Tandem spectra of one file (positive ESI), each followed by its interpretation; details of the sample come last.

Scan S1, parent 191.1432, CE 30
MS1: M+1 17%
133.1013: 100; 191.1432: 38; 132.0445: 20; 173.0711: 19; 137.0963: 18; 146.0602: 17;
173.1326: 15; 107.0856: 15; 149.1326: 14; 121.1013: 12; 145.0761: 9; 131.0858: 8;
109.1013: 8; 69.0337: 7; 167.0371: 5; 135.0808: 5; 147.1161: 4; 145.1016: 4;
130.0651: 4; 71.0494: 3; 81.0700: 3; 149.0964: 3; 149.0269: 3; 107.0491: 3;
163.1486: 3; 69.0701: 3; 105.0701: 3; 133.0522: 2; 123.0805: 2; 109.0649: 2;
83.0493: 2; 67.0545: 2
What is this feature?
Ion formula C13H19O+; adduct and structure open. Possibly formed in the source. tR 2.2 min.
Peak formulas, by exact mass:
191.1432 C13H19O+ precursor
173.1326 C13H17+ (loss of H2O)
149.1326 C11H17+ (loss of C2H2O)
137.0963 C9H13O+ (loss of C4H6)
135.0808 C9H11O+ (loss of C4H8)
133.1013 C10H13+ (loss of C3H6O)
131.0858 C10H11+ (loss of C3H8O)
121.1013 C9H13+ (loss of C4H6O)
109.1013 C8H13+ (loss of C5H6O)
107.0856 C8H11+ (loss of C5H8O)
69.0337 C4H5O+

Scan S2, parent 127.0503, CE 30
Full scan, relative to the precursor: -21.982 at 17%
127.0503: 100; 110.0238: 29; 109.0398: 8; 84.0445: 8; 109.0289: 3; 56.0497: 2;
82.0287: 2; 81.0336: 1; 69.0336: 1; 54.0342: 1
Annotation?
Neutral formula C5H6N2O2 ([M+H]+); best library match Thymine, SMILES n1c(O)ncc(C)c1O. (Diazines). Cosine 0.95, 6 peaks. tR 2.2 min.
Peak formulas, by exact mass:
127.0503 C5H7N2O2+ precursor
110.0238 C5H4NO2+ (loss of NH3)
109.0398 C5H5N2O+ (loss of H2O)
84.0445 C4H6NO+ (loss of HNCO)
82.0287 C4H4NO+ (loss of CH3NO)
56.0497 C3H6N+ (loss of C2HNO2)
54.0342 C3H4N+ (loss of C2H3NO2)

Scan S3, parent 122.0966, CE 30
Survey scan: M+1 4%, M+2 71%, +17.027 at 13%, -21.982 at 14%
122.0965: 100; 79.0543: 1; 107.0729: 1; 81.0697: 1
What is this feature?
Ion formula C8H12N+; adduct and structure open. tR 2.3 min.
Peak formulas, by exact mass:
122.0965 C8H12N+ precursor
107.0729 C7H9N+•
81.0697 C6H9+ (loss of C2H3N)
79.0543 C6H7+ (loss of C2H5N)

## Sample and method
Organism: Arabidopsis thaliana
Instrument: Thermo Q Exactive HF hybrid Orbitrap
Method: HILIC amide, positive mode
Material: plant tissue
Title: Arabidopsis Nit1 knockout metabolomics
